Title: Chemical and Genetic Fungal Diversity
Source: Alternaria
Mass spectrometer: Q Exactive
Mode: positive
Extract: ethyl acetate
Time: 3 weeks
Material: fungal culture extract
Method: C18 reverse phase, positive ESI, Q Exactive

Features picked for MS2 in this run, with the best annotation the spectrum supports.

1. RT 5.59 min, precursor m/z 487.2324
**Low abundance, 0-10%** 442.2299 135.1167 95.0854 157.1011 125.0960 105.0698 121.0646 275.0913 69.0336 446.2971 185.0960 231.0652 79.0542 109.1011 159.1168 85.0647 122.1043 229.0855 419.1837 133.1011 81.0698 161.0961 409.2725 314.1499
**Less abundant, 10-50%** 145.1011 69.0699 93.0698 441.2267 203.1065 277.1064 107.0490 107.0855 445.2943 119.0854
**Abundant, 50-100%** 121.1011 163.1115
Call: Best ion formula, uncertain: C27H35O8+. Confidence 0.81.
Peak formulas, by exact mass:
69.0336 C4H5O+
69.0699 C5H9+
79.0542 C6H7+
81.0698 C6H9+
85.0647 C5H9O+
93.0698 C7H9+
95.0854 C7H11+
105.0698 C8H9+
107.0490 C7H7O+
107.0855 C8H11+
109.1011 C8H13+
119.0854 C9H11+
121.0646 C8H9O+
121.1011 C9H13+
125.0960 C8H13O+
133.1011 C10H13+
135.1167 C10H15+
145.1011 C11H13+
157.1011 C12H13+
159.1168 C12H15+
161.0961 C11H13O+
163.1115 C11H15O+
185.0960 C13H13O+
203.1065 C13H15O2+
229.0855 C14H13O3+
231.0652 C13H11O4+
275.0913 C15H15O5+
277.1064 C15H17O5+
419.1837 C26H27O5+ (CH8O3 lost)
441.2267 C26H33O6+ (CH2O2 lost)

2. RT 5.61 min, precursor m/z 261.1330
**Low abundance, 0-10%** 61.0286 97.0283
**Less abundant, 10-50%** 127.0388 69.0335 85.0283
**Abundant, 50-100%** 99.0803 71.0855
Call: The ion is C12H21O6+. Confidence 1.00.
Peak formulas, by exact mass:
61.0286 C2H5O2+
69.0335 C4H5O+ (C8H16O5 lost)
71.0855 C5H11+ (C7H10O6 lost)
85.0283 C4H5O2+ (C8H16O4 lost)
97.0283 C5H5O2+ (C7H16O4 lost)
99.0803 C6H11O+ (C6H10O5 lost)
127.0388 C6H7O3+ (C6H14O3 lost)

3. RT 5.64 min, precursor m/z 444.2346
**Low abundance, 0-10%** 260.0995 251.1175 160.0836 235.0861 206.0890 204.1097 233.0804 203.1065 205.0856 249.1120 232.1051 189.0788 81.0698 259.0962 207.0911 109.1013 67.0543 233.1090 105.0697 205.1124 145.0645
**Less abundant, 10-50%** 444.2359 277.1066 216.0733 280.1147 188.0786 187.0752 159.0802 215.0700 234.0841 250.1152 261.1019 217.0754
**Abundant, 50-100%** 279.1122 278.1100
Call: Not annotated.

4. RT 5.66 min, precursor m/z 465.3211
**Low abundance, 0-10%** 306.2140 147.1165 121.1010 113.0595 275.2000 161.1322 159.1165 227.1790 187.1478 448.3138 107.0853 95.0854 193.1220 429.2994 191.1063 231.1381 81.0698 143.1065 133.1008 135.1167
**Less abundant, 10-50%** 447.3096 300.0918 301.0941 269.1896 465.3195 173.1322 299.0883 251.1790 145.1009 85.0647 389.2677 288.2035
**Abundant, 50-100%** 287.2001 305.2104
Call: C27H45O6+; most likely C27H44O6 as [M+H]+. No structure assigned. Confidence 0.99.
Peak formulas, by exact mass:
81.0698 C6H9+
85.0647 C5H9O+
95.0854 C7H11+
107.0853 C8H11+
113.0595 C6H9O2+
121.1010 C9H13+
133.1008 C10H13+
135.1167 C10H15+
143.1065 C8H15O2+
145.1009 C11H13+
147.1165 C11H15+
159.1165 C12H15+
161.1322 C12H17+
173.1322 C13H17+
187.1478 C14H19+
191.1063 C12H15O2+
193.1220 C12H17O2+
227.1790 C17H23+
231.1381 C15H19O2+
251.1790 C19H23+
275.2000 C18H27O2+ (C9H18O4 lost)
287.2001 C19H27O2+ (C8H18O4 lost)
305.2104 C19H29O3+ (C8H16O3 lost)
389.2677 C24H37O4+ (C3H8O2 lost)
429.2994 C27H41O4+ (2 H2O lost)
447.3096 C27H43O5+ (H2O lost)
465.3195 precursor

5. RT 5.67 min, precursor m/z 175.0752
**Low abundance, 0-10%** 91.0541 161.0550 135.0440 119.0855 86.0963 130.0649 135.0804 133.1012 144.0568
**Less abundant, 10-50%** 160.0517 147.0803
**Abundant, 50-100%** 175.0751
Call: The ion is C11H11O2+. Confidence 1.00.
Peak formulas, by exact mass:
91.0541 C7H7+ (C4H4O2 lost)
119.0855 C9H11+ (C2O2 lost)
135.0440 C8H7O2+ (C3H4 lost)
147.0803 C10H11O+ (CO lost)
160.0517 C10H8O2+•
175.0751 precursor

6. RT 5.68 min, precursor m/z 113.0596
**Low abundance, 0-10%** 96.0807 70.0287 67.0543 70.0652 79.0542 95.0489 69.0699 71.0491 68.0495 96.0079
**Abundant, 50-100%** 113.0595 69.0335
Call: The ion is C6H9O2+. Confidence 1.00.
Peak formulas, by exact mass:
67.0543 C5H7+ (CH2O2 lost)
69.0335 C4H5O+ (C2H4O lost)
69.0699 C5H9+ (CO2 lost)
71.0491 C4H7O+ (C2H2O lost)
95.0489 C6H7O+ (H2O lost)
113.0595 precursor
Structure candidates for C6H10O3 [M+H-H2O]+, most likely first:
(Hydroxyethyl)methacrylate, C=C(C)C(=O)OCCO 39%
something else 61%

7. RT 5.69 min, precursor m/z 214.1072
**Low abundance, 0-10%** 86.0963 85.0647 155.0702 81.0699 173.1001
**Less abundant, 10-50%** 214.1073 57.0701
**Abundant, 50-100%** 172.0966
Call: The ion is C10H16NO4+. Confidence 1.00.
Peak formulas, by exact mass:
57.0701 C4H9+ (C6H7NO4 lost)
81.0699 C6H9+ (C4H7NO4 lost)
85.0647 C5H9O+ (C5H7NO3 lost)
86.0963 C5H12N+ (C5H4O4 lost)
155.0702 C8H11O3+ (C2H5NO lost)
172.0966 C8H14NO3+ (C2H2O lost)
214.1073 precursor

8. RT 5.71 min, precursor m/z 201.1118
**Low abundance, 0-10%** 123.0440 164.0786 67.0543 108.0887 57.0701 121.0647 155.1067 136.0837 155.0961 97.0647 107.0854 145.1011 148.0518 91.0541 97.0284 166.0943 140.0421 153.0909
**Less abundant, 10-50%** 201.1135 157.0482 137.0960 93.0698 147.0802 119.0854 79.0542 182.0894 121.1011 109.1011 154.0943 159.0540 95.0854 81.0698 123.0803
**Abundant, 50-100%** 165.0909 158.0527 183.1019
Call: C10H17O4+; most likely C10H16O4 as [M+H]+. No structure assigned. Confidence 0.95.
Peak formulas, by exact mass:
57.0701 C4H9+ (C6H8O4 lost)
67.0543 C5H7+ (C5H10O4 lost)
79.0542 C6H7+ (C4H10O4 lost)
81.0698 C6H9+ (C4H8O4 lost)
91.0541 C7H7+ (C3H10O4 lost)
93.0698 C7H9+ (C3H8O4 lost)
95.0854 C7H11+ (C3H6O4 lost)
97.0284 C5H5O2+ (C5H12O2 lost)
97.0647 C6H9O+ (C4H8O3 lost)
107.0854 C8H11+ (C2H6O4 lost)
109.1011 C8H13+ (C2H4O4 lost)
119.0854 C9H11+ (CH6O4 lost)
121.0647 C8H9O+ (C2H8O3 lost)
121.1011 C9H13+ (CH4O4 lost)
123.0440 C7H7O2+ (C3H10O2 lost)
123.0803 C8H11O+ (C2H6O3 lost)
137.0960 C9H13O+ (CH2O2 + H2O lost)
147.0802 C10H11O+ (3 H2O lost)
153.0909 C9H13O2+ (CH4O2 lost)
155.1067 C9H15O2+ (CH2O2 lost)
165.0909 C10H13O2+ (2 H2O lost)
183.1019 C10H15O3+ (H2O lost)
201.1135 precursor

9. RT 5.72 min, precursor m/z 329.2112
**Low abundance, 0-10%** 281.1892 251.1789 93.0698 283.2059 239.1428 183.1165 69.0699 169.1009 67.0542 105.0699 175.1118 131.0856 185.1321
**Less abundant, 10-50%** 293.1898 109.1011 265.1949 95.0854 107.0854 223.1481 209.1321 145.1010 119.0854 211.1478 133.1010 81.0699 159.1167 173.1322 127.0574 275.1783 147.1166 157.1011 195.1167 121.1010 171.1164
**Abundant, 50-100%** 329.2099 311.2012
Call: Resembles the [M+H]+ spectrum of Alfaxalone (CC(=O)C1CCC2C3CCC4CC(O)CCC4(C)C3C(=O)CC12C, m/z 333.2424); the precursor differs by -H4. Formula C21H28O3, [M+H]+. The formula is firmer than the structure.
Peak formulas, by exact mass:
67.0542 C5H7+
69.0699 C5H9+
81.0699 C6H9+
93.0698 C7H9+
95.0854 C7H11+
105.0699 C8H9+
107.0854 C8H11+
109.1011 C8H13+
119.0854 C9H11+
121.1010 C9H13+
131.0856 C10H11+ (C11H18O3 lost)
133.1010 C10H13+ (C11H16O3 lost)
145.1010 C11H13+ (C10H16O3 lost)
147.1166 C11H15+ (C10H14O3 lost)
157.1011 C12H13+ (C9H16O3 lost)
159.1167 C12H15+ (C9H14O3 lost)
169.1009 C13H13+ (C8H16O3 lost)
171.1164 C13H15+ (C8H14O3 lost)
173.1322 C13H17+ (C8H12O3 lost)
183.1165 C14H15+ (C7H14O3 lost)
185.1321 C14H17+ (C7H12O3 lost)
195.1167 C15H15+ (C6H14O3 lost)
209.1321 C16H17+ (C5H12O3 lost)
211.1478 C16H19+ (C5H10O3 lost)
223.1481 C17H19+ (C4H10O3 lost)
251.1789 C19H23+ (C2H6O3 lost)
275.1783 C21H23+ (3 H2O lost)
293.1898 C21H25O+ (2 H2O lost)
329.2099 precursor

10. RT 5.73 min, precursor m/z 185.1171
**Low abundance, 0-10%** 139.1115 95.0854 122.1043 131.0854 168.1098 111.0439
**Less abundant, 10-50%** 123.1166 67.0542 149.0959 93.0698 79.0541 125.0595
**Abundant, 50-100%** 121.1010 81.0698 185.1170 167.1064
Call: C10H17O3+; most likely C10H16O3 as [M+H]+. No structure assigned. Confidence 0.94.
Peak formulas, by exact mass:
67.0542 C5H7+ (C5H10O3 lost)
79.0541 C6H7+ (C4H10O3 lost)
81.0698 C6H9+ (C4H8O3 lost)
93.0698 C7H9+ (C3H8O3 lost)
95.0854 C7H11+ (C3H6O3 lost)
111.0439 C6H7O2+ (C4H10O lost)
121.1010 C9H13+ (CH2O2 + H2O lost)
123.1166 C9H15+ (CH2O3 lost)
125.0595 C7H9O2+ (C3H8O lost)
131.0854 C10H11+ (3 H2O lost)
139.1115 C9H15O+ (CH2O2 lost)
149.0959 C10H13O+ (2 H2O lost)
167.1064 C10H15O2+ (H2O lost)
185.1170 precursor

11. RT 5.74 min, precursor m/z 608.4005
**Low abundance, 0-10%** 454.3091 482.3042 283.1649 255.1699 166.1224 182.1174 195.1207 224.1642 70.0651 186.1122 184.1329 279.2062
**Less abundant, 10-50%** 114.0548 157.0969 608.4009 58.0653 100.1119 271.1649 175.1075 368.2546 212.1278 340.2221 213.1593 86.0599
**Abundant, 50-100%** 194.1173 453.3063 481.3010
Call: C31H54N5O7+; most likely C31H53N5O7 as [M+H]+. No structure assigned. Confidence 1.00.
Peak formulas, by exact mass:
58.0653 C3H8N+
70.0651 C4H8N+
86.0599 C4H8NO+
100.1119 C6H14N+
114.0548 C5H8NO2+
157.0969 C7H13N2O2+
166.1224 C10H16NO+
175.1075 C7H15N2O3+
182.1174 C10H16NO2+
184.1329 C10H18NO2+
186.1122 C9H16NO3+
194.1173 C11H16NO2+
212.1278 C11H18NO3+
213.1593 C11H21N2O2+
224.1642 C13H22NO2+
255.1699 C13H23N2O3+
271.1649 C13H23N2O4+
279.2062 C16H27N2O2+
283.1649 C14H23N2O4+
340.2221 C17H30N3O4+
368.2546 C19H34N3O4+
453.3063 C23H41N4O5+ (C8H13NO2 lost)
481.3010 C24H41N4O6+ (C7H13NO lost)
608.4009 precursor
Structure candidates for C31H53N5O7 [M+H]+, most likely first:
CCC(C)C1NC(=O)C2CCCN2C(=O)C(C(C)CC)OC(=O)CCNC(=O)C(C)N(C)C(=O)C(C(C)CC)N(C)C1=O 7%
CCC(C)C1N=C(O)C2CCCN2C(=O)C(CC(C)C)OC(=O)CCN=C(O)C(C)N(C)C(=O)C(C(C)CC)N(C)C1=O 6%
something else 87%

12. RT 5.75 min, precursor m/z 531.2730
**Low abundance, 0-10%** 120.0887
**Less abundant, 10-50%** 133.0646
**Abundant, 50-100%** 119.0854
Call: Unassigned.

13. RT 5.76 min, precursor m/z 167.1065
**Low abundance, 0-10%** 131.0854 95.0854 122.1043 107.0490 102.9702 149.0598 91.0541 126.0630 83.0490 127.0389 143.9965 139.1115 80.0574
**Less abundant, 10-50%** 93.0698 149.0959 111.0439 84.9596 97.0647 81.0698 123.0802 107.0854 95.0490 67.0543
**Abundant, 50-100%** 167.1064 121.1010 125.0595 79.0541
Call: The ion is C10H15O2+. Confidence 1.00.
Peak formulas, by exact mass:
67.0543 C5H7+ (C5H8O2 lost)
79.0541 C6H7+ (C4H8O2 lost)
81.0698 C6H9+ (C4H6O2 lost)
83.0490 C5H7O+ (C5H8O lost)
91.0541 C7H7+ (C3H8O2 lost)
93.0698 C7H9+ (C3H6O2 lost)
95.0490 C6H7O+ (C4H8O lost)
95.0854 C7H11+ (C3H4O2 lost)
97.0647 C6H9O+ (C4H6O lost)
107.0490 C7H7O+ (C3H8O lost)
107.0854 C8H11+ (C2H4O2 lost)
111.0439 C6H7O2+ (C4H8 lost)
121.1010 C9H13+ (CH2O2 lost)
123.0802 C8H11O+ (C2H4O lost)
125.0595 C7H9O2+ (C3H6 lost)
131.0854 C10H11+ (2 H2O lost)
139.1115 C9H15O+ (CO lost)
149.0959 C10H13O+ (H2O lost)
167.1064 precursor

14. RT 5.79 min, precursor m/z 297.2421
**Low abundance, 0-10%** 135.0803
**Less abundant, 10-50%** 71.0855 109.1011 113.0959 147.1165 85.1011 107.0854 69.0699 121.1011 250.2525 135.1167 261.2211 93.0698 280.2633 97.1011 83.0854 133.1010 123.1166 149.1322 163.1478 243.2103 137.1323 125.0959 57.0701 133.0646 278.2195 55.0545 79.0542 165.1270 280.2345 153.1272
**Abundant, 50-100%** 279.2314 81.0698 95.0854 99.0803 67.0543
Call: The ion is C18H33O3+. Confidence 1.00.
Peak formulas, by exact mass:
55.0545 C4H7+
57.0701 C4H9+
67.0543 C5H7+
69.0699 C5H9+
71.0855 C5H11+
79.0542 C6H7+
81.0698 C6H9+
83.0854 C6H11+
85.1011 C6H13+
93.0698 C7H9+
95.0854 C7H11+
97.1011 C7H13+
99.0803 C6H11O+ (C12H22O2 lost)
107.0854 C8H11+ (C10H22O3 lost)
109.1011 C8H13+ (C10H20O3 lost)
113.0959 C7H13O+ (C11H20O2 lost)
121.1011 C9H13+ (C9H20O3 lost)
123.1166 C9H15+ (C9H18O3 lost)
125.0959 C8H13O+ (C10H20O2 lost)
133.0646 C9H9O+ (C9H24O2 lost)
133.1010 C10H13+ (C8H20O3 lost)
135.0803 C9H11O+ (C9H22O2 lost)
135.1167 C10H15+ (C8H18O3 lost)
137.1323 C10H17+ (C8H16O3 lost)
147.1165 C11H15+ (C7H18O3 lost)
149.1322 C11H17+ (C7H16O3 lost)
153.1272 C10H17O+ (C8H16O2 lost)
163.1478 C12H19+ (C6H14O3 lost)
165.1270 C11H17O+ (C7H16O2 lost)
243.2103 C18H27+ (3 H2O lost)
261.2211 C18H29O+ (2 H2O lost)
279.2314 C18H31O2+ (H2O lost)

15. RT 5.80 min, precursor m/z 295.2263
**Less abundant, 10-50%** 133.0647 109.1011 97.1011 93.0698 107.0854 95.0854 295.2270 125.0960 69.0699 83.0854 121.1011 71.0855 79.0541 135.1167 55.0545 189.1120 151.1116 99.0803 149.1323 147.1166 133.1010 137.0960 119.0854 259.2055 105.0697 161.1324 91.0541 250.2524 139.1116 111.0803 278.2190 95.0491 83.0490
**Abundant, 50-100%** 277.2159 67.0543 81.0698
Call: The ion is C18H31O3+. Confidence 1.00.
Peak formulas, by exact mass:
55.0545 C4H7+
67.0543 C5H7+
69.0699 C5H9+
71.0855 C5H11+
79.0541 C6H7+
81.0698 C6H9+
83.0490 C5H7O+
83.0854 C6H11+
91.0541 C7H7+
93.0698 C7H9+
95.0491 C6H7O+
95.0854 C7H11+
97.1011 C7H13+ (C11H18O3 lost)
99.0803 C6H11O+ (C12H20O2 lost)
105.0697 C8H9+ (C10H22O3 lost)
107.0854 C8H11+ (C10H20O3 lost)
109.1011 C8H13+ (C10H18O3 lost)
111.0803 C7H11O+ (C11H20O2 lost)
119.0854 C9H11+ (C9H20O3 lost)
121.1011 C9H13+ (C9H18O3 lost)
125.0960 C8H13O+ (C10H18O2 lost)
133.0647 C9H9O+ (C9H22O2 lost)
133.1010 C10H13+ (C8H18O3 lost)
135.1167 C10H15+ (C8H16O3 lost)
137.0960 C9H13O+ (C9H18O2 lost)
139.1116 C9H15O+ (C9H16O2 lost)
147.1166 C11H15+ (C7H16O3 lost)
149.1323 C11H17+ (C7H14O3 lost)
151.1116 C10H15O+ (C8H16O2 lost)
161.1324 C12H17+ (C6H14O3 lost)
259.2055 C18H27O+ (2 H2O lost)
277.2159 C18H29O2+ (H2O lost)
295.2270 precursor

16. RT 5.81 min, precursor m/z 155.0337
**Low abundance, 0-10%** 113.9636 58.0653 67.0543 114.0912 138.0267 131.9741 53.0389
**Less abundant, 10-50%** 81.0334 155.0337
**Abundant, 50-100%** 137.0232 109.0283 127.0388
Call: C7H7O4+; most likely C7H6O4 as [M+H]+. No structure assigned. Confidence 0.90.
Peak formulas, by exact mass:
53.0389 C4H5+ (C3H2O4 lost)
67.0543 C5H7+ (C2O4 lost)
81.0334 C5H5O+ (C2H2O3 lost)
109.0283 C6H5O2+ (CH2O2 lost)
127.0388 C6H7O3+ (CO lost)
137.0232 C7H5O3+ (H2O lost)
155.0337 precursor

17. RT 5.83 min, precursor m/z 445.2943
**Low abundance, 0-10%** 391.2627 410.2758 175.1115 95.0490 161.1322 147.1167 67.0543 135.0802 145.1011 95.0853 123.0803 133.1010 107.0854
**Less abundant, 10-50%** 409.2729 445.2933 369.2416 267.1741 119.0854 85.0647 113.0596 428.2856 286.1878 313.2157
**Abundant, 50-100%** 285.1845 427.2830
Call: The ion is C27H41O5+. Confidence 1.00.
Peak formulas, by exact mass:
67.0543 C5H7+
85.0647 C5H9O+
95.0490 C6H7O+
95.0853 C7H11+
107.0854 C8H11+
113.0596 C6H9O2+
119.0854 C9H11+
123.0803 C8H11O+
133.1010 C10H13+
135.0802 C9H11O+
145.1011 C11H13+
147.1167 C11H15+
161.1322 C12H17+
175.1115 C12H15O+
267.1741 C19H23O+ (C8H18O4 lost)
285.1845 C19H25O2+ (C8H16O3 lost)
313.2157 C21H29O2+ (C6H12O3 lost)
369.2416 C24H33O3+ (C3H8O2 lost)
391.2627 C27H35O2+ (3 H2O lost)
409.2729 C27H37O3+ (2 H2O lost)
427.2830 C27H39O4+ (H2O lost)
445.2933 precursor

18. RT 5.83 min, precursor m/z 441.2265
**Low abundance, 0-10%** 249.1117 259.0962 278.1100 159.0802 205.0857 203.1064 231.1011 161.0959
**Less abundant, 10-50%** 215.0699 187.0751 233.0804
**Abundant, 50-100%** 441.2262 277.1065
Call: The ion is C26H33O6+. Confidence 0.97.
Peak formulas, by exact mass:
159.0802 C11H11O+
161.0959 C11H13O+
187.0751 C12H11O2+
203.1064 C13H15O2+
205.0857 C12H13O3+
215.0699 C13H11O3+
231.1011 C14H15O3+
233.0804 C13H13O4+
249.1117 C14H17O4+ (C12H16O2 lost)
259.0962 C15H15O4+ (C11H18O2 lost)
277.1065 C15H17O5+ (C11H16O lost)
441.2262 precursor
